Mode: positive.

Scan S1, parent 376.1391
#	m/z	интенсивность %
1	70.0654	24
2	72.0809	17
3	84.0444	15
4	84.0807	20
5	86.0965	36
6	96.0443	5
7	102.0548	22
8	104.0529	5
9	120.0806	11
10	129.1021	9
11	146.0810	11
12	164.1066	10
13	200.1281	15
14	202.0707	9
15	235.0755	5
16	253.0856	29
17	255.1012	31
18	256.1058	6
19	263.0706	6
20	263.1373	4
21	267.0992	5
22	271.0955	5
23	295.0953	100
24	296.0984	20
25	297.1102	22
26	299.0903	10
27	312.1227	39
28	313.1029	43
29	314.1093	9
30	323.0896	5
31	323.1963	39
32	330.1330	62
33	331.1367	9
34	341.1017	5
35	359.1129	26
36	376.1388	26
The ion is C19H22NO7+. (p = 0.98). Observed at 1.9 min.
Assigned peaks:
70.0654 C4H8N+
72.0809 C4H10N+
84.0444 C4H6NO+
84.0807 C5H10N+
86.0965 C5H12N+
96.0443 C5H6NO+
102.0548 C4H8NO2+
120.0806 C8H10N+
146.0810 C6H12NO3+
164.1066 C10H14NO+
202.0707 C8H12NO5+
235.0755 C16H11O2+
253.0856 C16H13O3+
255.1012 C16H15O3+
263.0706 C17H11O3+
267.0992 C17H15O3+
271.0955 C16H15O4+
295.0953 C18H15O4+ loss of CH7NO3
297.1102 C18H17O4+ loss of CH5NO3
299.0903 C17H15O5+ loss of C2H7NO2
312.1227 C18H18NO4+ loss of CH2O2 + H2O
323.0896 C19H15O5+ loss of 2 H2O + NH3
330.1330 C18H20NO5+ loss of CH2O2
341.1017 C19H17O6+ loss of H2O + NH3
359.1129 C19H19O7+ loss of NH3
376.1388 precursor

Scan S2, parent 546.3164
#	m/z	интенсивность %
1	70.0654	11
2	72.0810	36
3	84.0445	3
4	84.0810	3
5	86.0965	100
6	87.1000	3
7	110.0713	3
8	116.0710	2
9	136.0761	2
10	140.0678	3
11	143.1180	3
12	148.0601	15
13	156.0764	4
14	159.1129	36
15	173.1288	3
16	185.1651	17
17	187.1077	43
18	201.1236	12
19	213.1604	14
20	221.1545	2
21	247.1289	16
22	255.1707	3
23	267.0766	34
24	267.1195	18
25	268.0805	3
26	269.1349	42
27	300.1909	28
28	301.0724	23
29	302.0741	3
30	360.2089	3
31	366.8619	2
Likely formula C24H43N5O9 ([M+H]+, ion C24H44N5O9+). Likely class: Carboxylic acids and derivatives. (p = 0.92). Observed at 2.0 min.
Assigned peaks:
70.0654 C4H8N+
72.0810 C4H10N+
86.0965 C5H12N+
148.0601 C5H10NO4+
156.0764 C6H10N3O2+
159.1129 C7H15N2O2+
185.1651 C10H21N2O+
187.1077 C8H15N2O3+
201.1236 C9H17N2O3+
213.1604 C11H21N2O2+
247.1289 C10H19N2O5+
267.0766 C15H11N2O3+
267.1195 C9H19N2O7+
269.1349 C9H21N2O7+
300.1909 C14H26N3O4+

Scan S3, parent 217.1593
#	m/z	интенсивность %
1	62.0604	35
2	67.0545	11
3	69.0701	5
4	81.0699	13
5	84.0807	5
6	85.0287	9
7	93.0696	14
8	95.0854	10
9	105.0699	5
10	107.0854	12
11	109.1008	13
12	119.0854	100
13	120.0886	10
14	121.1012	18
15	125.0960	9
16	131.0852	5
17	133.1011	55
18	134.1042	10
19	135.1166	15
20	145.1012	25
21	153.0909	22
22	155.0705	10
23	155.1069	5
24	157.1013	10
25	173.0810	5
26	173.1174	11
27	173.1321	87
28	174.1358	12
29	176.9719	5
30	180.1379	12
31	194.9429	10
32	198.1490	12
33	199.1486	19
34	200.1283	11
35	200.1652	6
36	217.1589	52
The ion is C15H21O+. (p = 1.00). Observed at 2.2 min.
Assigned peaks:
67.0545 C5H7+
69.0701 C5H9+
81.0699 C6H9+
93.0696 C7H9+
95.0854 C7H11+
105.0699 C8H9+
107.0854 C8H11+
109.1008 C8H13+
119.0854 C9H11+ loss of C6H10O
125.0960 C8H13O+ loss of C7H8
131.0852 C10H11+ loss of C5H10O
135.1166 C10H15+ loss of C5H6O
145.1012 C11H13+ loss of C4H8O
157.1013 C12H13+ loss of C3H8O
173.1321 C13H17+ loss of C2H4O
199.1486 C15H19+ loss of H2O
217.1589 precursor

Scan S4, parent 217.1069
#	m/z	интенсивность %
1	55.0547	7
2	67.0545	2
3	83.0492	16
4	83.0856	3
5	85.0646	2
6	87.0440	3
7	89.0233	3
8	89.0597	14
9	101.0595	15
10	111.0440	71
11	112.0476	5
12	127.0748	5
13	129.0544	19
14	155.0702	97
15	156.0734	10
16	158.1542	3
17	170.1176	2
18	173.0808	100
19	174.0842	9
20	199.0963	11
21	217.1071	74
The ion is C10H17O5+. (p = 0.99). Observed at 2.3 min.
Assigned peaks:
55.0547 C4H7+
83.0492 C5H7O+
89.0597 C4H9O2+
101.0595 C5H9O2+
111.0440 C6H7O2+
127.0748 C7H11O2+ loss of C3H6O3
129.0544 C6H9O3+ loss of C4H8O2
155.0702 C8H11O3+ loss of C2H6O2
173.0808 C8H13O4+ loss of C2H4O
199.0963 C10H15O4+ loss of H2O
217.1071 precursor

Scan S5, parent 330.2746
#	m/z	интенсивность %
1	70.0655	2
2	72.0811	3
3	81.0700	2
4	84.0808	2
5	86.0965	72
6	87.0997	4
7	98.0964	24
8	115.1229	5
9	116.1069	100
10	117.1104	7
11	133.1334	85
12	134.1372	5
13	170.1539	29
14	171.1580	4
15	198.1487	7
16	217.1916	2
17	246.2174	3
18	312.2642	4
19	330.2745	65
Likely formula C17H35N3O3 ([M+H]+, ion C17H36N3O3+). Likely class: Carboxylic acids and derivatives. (p = 0.98). Observed at 2.3 min.
Assigned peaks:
86.0965 C5H12N+
98.0964 C6H12N+
115.1229 C6H15N2+
116.1069 C6H14NO+
133.1334 C6H17N2O+
170.1539 C10H20NO+
198.1487 C11H20NO2+
330.2745 precursor

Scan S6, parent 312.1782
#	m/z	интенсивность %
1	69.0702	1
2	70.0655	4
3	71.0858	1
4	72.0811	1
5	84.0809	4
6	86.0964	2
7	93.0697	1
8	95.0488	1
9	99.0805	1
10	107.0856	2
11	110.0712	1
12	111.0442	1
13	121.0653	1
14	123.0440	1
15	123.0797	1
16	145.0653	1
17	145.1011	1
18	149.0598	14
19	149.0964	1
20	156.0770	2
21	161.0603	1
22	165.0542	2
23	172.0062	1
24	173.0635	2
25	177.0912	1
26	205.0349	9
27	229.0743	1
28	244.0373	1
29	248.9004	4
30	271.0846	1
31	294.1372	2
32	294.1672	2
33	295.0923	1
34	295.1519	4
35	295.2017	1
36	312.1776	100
Likely formula C14H27NO5 ([M+Na]+, ion C14H27NNaO5+). This ion alone may not settle the call. (p = 0.91). Observed at 2.5 min.
Assigned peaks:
69.0702 C5H9+
70.0655 C4H8N+
71.0858 C5H11+
72.0811 C4H10N+
84.0809 C5H10N+
86.0964 C5H12N+
93.0697 C7H9+
95.0488 C6H7O+
99.0805 C6H11O+
107.0856 C8H11+
111.0442 C6H7O2+
121.0653 C8H9O+
123.0440 C7H7O2+
123.0797 C8H11O+
145.0653 C10H9O+
145.1011 C11H13+
149.0598 C9H9O2+
149.0964 C10H13O+
161.0603 C10H9O2+
165.0542 C9H9O3+
177.0912 C11H13O2+
294.1672 C14H25NNaO4+ loss of H2O
295.1519 C14H24NaO5+ loss of NH3
312.1776 precursor

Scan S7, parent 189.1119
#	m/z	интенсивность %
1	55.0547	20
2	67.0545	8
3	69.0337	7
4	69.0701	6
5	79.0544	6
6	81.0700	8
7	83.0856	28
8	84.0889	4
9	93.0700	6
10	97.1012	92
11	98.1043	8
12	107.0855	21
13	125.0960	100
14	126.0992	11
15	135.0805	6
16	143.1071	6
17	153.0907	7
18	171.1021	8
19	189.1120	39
The ion is C9H17O4+. Likely class: Fatty Acyls. (p = 1.00). Observed at 2.7 min.
Assigned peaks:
55.0547 C4H7+
67.0545 C5H7+
69.0337 C4H5O+
69.0701 C5H9+
79.0544 C6H7+
81.0700 C6H9+
83.0856 C6H11+
93.0700 C7H9+ loss of C2H8O4
97.1012 C7H13+ loss of C2H4O4
107.0855 C8H11+ loss of CH6O4
125.0960 C8H13O+ loss of CH2O2 + H2O
135.0805 C9H11O+ loss of 3 H2O
143.1071 C8H15O2+ loss of CH2O2
153.0907 C9H13O2+ loss of 2 H2O
171.1021 C9H15O3+ loss of H2O
189.1120 precursor

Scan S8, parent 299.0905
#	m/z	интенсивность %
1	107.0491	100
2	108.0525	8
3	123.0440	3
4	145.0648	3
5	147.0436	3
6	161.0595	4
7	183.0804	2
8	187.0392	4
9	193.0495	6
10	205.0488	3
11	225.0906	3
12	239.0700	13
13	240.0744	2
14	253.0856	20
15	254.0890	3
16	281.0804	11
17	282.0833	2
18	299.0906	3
The ion is C17H15O5+. (p = 1.00). Observed at 2.9 min.
Assigned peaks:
107.0491 C7H7O+
193.0495 C10H9O4+
239.0700 C15H11O3+ loss of C2H4O2
253.0856 C16H13O3+ loss of CH2O2
281.0804 C17H13O4+ loss of H2O
299.0906 precursor

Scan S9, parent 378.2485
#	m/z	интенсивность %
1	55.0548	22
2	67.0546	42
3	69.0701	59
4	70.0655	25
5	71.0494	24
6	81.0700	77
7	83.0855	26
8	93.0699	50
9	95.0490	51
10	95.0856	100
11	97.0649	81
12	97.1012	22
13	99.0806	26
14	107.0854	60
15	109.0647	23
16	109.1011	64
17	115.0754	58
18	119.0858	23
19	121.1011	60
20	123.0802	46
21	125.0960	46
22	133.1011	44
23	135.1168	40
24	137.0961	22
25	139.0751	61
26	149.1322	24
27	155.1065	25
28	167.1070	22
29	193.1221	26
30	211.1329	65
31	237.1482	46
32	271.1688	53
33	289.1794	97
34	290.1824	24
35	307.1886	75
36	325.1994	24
The ion is C18H36NO7+. (p = 0.98). Observed at 2.9 min.
Assigned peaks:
55.0548 C4H7+
67.0546 C5H7+
69.0701 C5H9+
71.0494 C4H7O+
81.0700 C6H9+
83.0855 C6H11+
93.0699 C7H9+
95.0490 C6H7O+
95.0856 C7H11+
97.0649 C6H9O+
97.1012 C7H13+
99.0806 C6H11O+
107.0854 C8H11+
109.0647 C7H9O+
109.1011 C8H13+
115.0754 C6H11O2+
119.0858 C9H11+
123.0802 C8H11O+
125.0960 C8H13O+
135.1168 C10H15+
137.0961 C9H13O+
139.0751 C8H11O2+
149.1322 C11H17+
155.1065 C9H15O2+
167.1070 C10H15O2+
193.1221 C12H17O2+
289.1794 C18H25O3+ loss of H11NO4
307.1886 C18H27O4+ loss of H9NO3
325.1994 C18H29O5+ loss of 2 H2O + NH3

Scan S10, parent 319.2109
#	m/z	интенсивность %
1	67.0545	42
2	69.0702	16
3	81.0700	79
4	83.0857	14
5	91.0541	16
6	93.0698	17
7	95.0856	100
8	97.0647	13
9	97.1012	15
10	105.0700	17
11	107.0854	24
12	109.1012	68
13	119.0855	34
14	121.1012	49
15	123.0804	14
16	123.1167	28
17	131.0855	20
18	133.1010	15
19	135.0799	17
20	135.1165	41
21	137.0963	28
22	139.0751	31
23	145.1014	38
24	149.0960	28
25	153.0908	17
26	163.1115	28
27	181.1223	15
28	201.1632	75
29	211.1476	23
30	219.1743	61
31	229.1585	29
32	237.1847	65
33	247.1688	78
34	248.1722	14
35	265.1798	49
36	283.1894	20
Likely formula C16H30O6 ([M+H]+, ion C16H31O6+). Likely class: Fatty Acyls. (p = 1.00). Observed at 3.2 min.
Assigned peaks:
67.0545 C5H7+
69.0702 C5H9+
81.0700 C6H9+
83.0857 C6H11+
91.0541 C7H7+
93.0698 C7H9+
95.0856 C7H11+
97.0647 C6H9O+
97.1012 C7H13+
105.0700 C8H9+
107.0854 C8H11+
109.1012 C8H13+
119.0855 C9H11+
123.0804 C8H11O+
123.1167 C9H15+
131.0855 C10H11+
135.0799 C9H11O+
135.1165 C10H15+
137.0963 C9H13O+
139.0751 C8H11O2+
145.1014 C11H13+
149.0960 C10H13O+
153.0908 C9H13O2+
163.1115 C11H15O+
201.1632 C15H21+
219.1743 C15H23O+
229.1585 C16H21O+ loss of H10O5
237.1847 C15H25O2+ loss of CH6O4
247.1688 C16H23O2+ loss of H8O4
265.1798 C16H25O3+ loss of 3 H2O
283.1894 C16H27O4+ loss of 2 H2O
Chance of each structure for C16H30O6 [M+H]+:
7,8-dihydroxyhexadecanedioic acid, O=C(O)CCCCCCCC(O)C(O)CCCCCC(=O)O: 0.23
other: 0.77

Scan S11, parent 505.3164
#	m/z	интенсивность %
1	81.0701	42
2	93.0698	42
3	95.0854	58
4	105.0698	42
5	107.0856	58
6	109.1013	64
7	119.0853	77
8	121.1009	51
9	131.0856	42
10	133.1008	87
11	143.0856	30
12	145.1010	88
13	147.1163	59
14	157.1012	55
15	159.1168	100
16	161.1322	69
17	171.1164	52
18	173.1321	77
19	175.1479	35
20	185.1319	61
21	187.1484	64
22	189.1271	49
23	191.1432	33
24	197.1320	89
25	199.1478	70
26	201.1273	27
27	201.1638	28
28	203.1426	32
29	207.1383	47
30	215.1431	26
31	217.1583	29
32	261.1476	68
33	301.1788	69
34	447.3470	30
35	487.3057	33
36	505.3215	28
Level 3: related to the [M+H]+ ion of Platicodigenin, CC1(C)CCC2(C(=O)O)C(O)CC3(C)C(=CCC4C5(C)CC(O)C(O)C(CO)(CO)C5CCC43C)C2C1, with -CH4 (-16.0313 Da). Likely C29H44O7, observed as [M+H]+. The formula is firmer than the structure. Observed at 3.4 min.
Assigned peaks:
81.0701 C6H9+
93.0698 C7H9+
95.0854 C7H11+
105.0698 C8H9+
107.0856 C8H11+
109.1013 C8H13+
119.0853 C9H11+
131.0856 C10H11+
143.0856 C11H11+
145.1010 C11H13+
147.1163 C11H15+
157.1012 C12H13+
159.1168 C12H15+
161.1322 C12H17+
171.1164 C13H15+
173.1321 C13H17+
175.1479 C13H19+
185.1319 C14H17+
187.1484 C14H19+
189.1271 C13H17O+
197.1320 C15H17+
199.1478 C15H19+
203.1426 C14H19O+
505.3215 precursor

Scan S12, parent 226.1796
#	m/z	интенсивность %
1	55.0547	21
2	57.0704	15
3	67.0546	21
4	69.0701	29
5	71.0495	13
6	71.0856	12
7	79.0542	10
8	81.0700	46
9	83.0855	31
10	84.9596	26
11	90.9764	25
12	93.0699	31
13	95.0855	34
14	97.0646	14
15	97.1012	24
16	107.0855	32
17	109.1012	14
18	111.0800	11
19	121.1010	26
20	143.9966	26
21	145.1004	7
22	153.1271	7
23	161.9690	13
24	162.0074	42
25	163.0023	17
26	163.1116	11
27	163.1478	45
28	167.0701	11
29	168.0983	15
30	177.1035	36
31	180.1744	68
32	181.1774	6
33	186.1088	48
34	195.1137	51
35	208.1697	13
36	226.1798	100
The ion is C13H24NO2+. (p = 1.00). Observed at 3.7 min.
Assigned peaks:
55.0547 C4H7+
57.0704 C4H9+
67.0546 C5H7+
69.0701 C5H9+
71.0495 C4H7O+
71.0856 C5H11+
79.0542 C6H7+
81.0700 C6H9+
83.0855 C6H11+
93.0699 C7H9+
95.0855 C7H11+
97.0646 C6H9O+
97.1012 C7H13+
107.0855 C8H11+
109.1012 C8H13+
111.0800 C7H11O+
145.1004 C11H13+ loss of C2H11NO2
153.1271 C10H17O+ loss of C3H7NO
163.1116 C11H15O+ loss of C2H9NO
163.1478 C12H19+ loss of CH5NO2
180.1744 C12H22N+ loss of CH2O2
208.1697 C13H22NO+ loss of H2O
226.1798 precursor

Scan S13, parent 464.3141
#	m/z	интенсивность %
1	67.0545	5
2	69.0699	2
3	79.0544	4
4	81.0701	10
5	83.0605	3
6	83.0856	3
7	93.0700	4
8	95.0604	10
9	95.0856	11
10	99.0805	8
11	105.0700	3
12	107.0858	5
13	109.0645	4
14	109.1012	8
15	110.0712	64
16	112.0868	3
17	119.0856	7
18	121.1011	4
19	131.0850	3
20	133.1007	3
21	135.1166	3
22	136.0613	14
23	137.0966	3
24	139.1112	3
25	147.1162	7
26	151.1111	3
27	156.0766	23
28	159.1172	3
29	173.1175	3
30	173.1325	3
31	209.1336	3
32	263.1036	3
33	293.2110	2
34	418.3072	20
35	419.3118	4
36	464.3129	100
The ion is C25H42N3O5+. Likely class: Carboxylic acids and derivatives. (p = 0.98). Observed at 3.7 min.
Assigned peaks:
67.0545 C5H7+
79.0544 C6H7+
81.0701 C6H9+
83.0605 C4H7N2+
93.0700 C7H9+
95.0604 C5H7N2+
95.0856 C7H11+
99.0805 C6H11O+
105.0700 C8H9+
107.0858 C8H11+
109.0645 C7H9O+
109.1012 C8H13+
110.0712 C5H8N3+
112.0868 C5H10N3+
119.0856 C9H11+
131.0850 C10H11+
135.1166 C10H15+
136.0613 C4H10NO4+
137.0966 C9H13O+
147.1162 C11H15+
151.1111 C10H15O+
156.0766 C6H10N3O2+
159.1172 C12H15+
173.1175 C9H17O3+
173.1325 C13H17+
209.1336 C16H17+
263.1036 C13H15N2O4+
418.3072 C24H40N3O3+ loss of CH2O2
464.3129 precursor

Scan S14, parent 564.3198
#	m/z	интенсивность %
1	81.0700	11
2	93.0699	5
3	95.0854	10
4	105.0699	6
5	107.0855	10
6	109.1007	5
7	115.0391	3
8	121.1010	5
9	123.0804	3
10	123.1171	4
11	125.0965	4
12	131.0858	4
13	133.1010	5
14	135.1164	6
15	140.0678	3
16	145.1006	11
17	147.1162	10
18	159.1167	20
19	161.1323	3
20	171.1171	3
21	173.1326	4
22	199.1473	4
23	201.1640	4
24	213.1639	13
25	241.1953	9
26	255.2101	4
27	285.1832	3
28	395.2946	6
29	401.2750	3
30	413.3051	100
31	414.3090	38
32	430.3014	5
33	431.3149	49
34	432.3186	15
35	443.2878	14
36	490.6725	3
Likely formula C27H46O9S ([M+NH4]+, ion C27H50NO9S+). Likely class: Steroids and steroid derivatives. (p = 0.96). Observed at 3.9 min.
Assigned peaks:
81.0700 C6H9+
93.0699 C7H9+
95.0854 C7H11+
105.0699 C8H9+
107.0855 C8H11+
109.1007 C8H13+
125.0965 C8H13O+
135.1164 C10H15+
145.1006 C11H13+
147.1162 C11H15+
159.1167 C12H15+
213.1639 C16H21+
241.1953 C18H25+
395.2946 C24H43O2S+
413.3051 C24H45O3S+
430.3014 C23H44NO4S+

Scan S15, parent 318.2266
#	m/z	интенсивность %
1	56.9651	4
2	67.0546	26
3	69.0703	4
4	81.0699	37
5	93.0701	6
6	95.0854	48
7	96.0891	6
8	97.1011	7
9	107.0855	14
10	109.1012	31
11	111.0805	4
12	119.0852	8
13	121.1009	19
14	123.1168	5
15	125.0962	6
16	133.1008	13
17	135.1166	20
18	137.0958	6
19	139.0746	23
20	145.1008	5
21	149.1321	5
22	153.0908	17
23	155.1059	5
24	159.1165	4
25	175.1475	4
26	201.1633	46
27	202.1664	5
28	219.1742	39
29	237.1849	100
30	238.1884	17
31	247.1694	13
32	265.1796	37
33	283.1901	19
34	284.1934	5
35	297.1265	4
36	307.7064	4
Likely formula C16H28O5 ([M+NH4]+, ion C16H32NO5+). (p = 0.98). Observed at 4.0 min.
Assigned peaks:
67.0546 C5H7+
81.0699 C6H9+
93.0701 C7H9+
95.0854 C7H11+
97.1011 C7H13+
107.0855 C8H11+
109.1012 C8H13+
119.0852 C9H11+
123.1168 C9H15+
125.0962 C8H13O+
135.1166 C10H15+
137.0958 C9H13O+
139.0746 C8H11O2+
145.1008 C11H13+
149.1321 C11H17+
153.0908 C9H13O2+
155.1059 C9H15O2+
159.1165 C12H15+
201.1633 C15H21+
219.1742 C15H23O+ loss of CH9NO4
237.1849 C15H25O2+ loss of CH7NO3
247.1694 C16H23O2+ loss of H9NO3
265.1796 C16H25O3+ loss of 2 H2O + NH3
283.1901 C16H27O4+ loss of H2O + NH3

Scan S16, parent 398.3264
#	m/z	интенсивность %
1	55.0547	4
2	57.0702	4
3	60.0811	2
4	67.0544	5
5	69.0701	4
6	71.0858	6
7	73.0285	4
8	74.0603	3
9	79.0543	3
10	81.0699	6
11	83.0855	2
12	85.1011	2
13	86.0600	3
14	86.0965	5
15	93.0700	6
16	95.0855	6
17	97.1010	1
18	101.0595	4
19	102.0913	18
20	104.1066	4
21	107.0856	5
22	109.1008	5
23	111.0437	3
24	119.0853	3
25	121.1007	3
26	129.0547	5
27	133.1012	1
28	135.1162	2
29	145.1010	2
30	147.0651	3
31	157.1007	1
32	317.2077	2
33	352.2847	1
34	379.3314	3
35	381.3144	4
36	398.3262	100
The ion is C23H44NO4+. (p = 0.97). Observed at 4.2 min.
Assigned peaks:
55.0547 C4H7+
57.0702 C4H9+
60.0811 C3H10N+
67.0544 C5H7+
69.0701 C5H9+
71.0858 C5H11+
73.0285 C3H5O2+
74.0603 C3H8NO+
79.0543 C6H7+
81.0699 C6H9+
83.0855 C6H11+
85.1011 C6H13+
86.0600 C4H8NO+
86.0965 C5H12N+
93.0700 C7H9+
95.0855 C7H11+
97.1010 C7H13+
101.0595 C5H9O2+
102.0913 C5H12NO+
104.1066 C5H14NO+
107.0856 C8H11+
109.1008 C8H13+
111.0437 C6H7O2+
119.0853 C9H11+
129.0547 C6H9O3+
135.1162 C10H15+
145.1010 C11H13+
147.0651 C6H11O4+
157.1007 C12H13+
352.2847 C21H38NO3+ loss of C2H6O
398.3262 precursor

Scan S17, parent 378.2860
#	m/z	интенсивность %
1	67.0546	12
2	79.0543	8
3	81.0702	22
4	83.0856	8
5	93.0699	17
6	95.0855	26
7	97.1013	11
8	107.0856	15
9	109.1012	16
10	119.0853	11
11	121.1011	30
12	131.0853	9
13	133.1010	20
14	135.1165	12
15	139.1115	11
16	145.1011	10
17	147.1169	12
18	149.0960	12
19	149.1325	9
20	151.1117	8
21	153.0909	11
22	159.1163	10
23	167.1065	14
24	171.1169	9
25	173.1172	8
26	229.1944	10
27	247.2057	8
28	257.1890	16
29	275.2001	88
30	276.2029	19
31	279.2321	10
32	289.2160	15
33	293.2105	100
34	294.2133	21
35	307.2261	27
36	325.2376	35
Likely formula C19H36O6 ([M+NH4]+, ion C19H40NO6+). Likely class: Fatty Acyls. (p = 0.98). Observed at 4.3 min.
Assigned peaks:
67.0546 C5H7+
79.0543 C6H7+
81.0702 C6H9+
83.0856 C6H11+
93.0699 C7H9+
95.0855 C7H11+
97.1013 C7H13+
107.0856 C8H11+
109.1012 C8H13+
119.0853 C9H11+
131.0853 C10H11+
135.1165 C10H15+
139.1115 C9H15O+
145.1011 C11H13+
147.1169 C11H15+
149.0960 C10H13O+
149.1325 C11H17+
151.1117 C10H15O+
153.0909 C9H13O2+
159.1163 C12H15+
167.1065 C10H15O2+
171.1169 C13H15+
173.1172 C9H17O3+
229.1944 C17H25+
247.2057 C17H27O+
275.2001 C18H27O2+
279.2321 C18H31O2+ loss of CH9NO4
289.2160 C19H29O2+ loss of H11NO4
293.2105 C18H29O3+ loss of CH11NO3
307.2261 C19H31O3+ loss of H9NO3
325.2376 C19H33O4+ loss of 2 H2O + NH3

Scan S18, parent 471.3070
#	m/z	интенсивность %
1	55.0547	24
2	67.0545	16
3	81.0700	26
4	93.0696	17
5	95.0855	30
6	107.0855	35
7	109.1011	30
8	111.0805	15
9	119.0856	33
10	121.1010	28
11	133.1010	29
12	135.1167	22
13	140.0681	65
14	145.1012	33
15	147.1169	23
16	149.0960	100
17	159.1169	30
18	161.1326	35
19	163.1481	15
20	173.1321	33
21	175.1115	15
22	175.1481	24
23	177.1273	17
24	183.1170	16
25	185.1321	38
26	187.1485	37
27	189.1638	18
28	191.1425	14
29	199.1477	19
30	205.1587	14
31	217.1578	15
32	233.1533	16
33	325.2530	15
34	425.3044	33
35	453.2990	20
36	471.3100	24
The ion is C29H43O5+. (p = 0.98). Observed at 4.4 min.
Assigned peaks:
55.0547 C4H7+
67.0545 C5H7+
81.0700 C6H9+
93.0696 C7H9+
95.0855 C7H11+
107.0855 C8H11+
109.1011 C8H13+
111.0805 C7H11O+
119.0856 C9H11+
135.1167 C10H15+
145.1012 C11H13+
147.1169 C11H15+
149.0960 C10H13O+
159.1169 C12H15+
161.1326 C12H17+
163.1481 C12H19+
173.1321 C13H17+
175.1115 C12H15O+
175.1481 C13H19+
177.1273 C12H17O+
183.1170 C14H15+
185.1321 C14H17+
187.1485 C14H19+
189.1638 C14H21+
191.1425 C13H19O+
199.1477 C15H19+
205.1587 C14H21O+
217.1578 C15H21O+
233.1533 C15H21O2+
325.2530 C23H33O+
425.3044 C28H41O3+ loss of CH2O2
453.2990 C29H41O4+ loss of H2O
471.3100 precursor

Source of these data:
Organism: Mus musculus
Acquired on: Q Exactive
Study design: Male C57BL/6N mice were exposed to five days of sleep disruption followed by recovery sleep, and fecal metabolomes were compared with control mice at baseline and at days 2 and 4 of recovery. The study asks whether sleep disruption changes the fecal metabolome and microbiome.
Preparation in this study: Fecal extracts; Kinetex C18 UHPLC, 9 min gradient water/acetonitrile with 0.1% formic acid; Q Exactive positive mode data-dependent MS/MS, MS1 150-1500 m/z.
Material: feces
Strain: C57BL/6N
Method: C18 UHPLC, Q Exactive, positive mode
Dataset: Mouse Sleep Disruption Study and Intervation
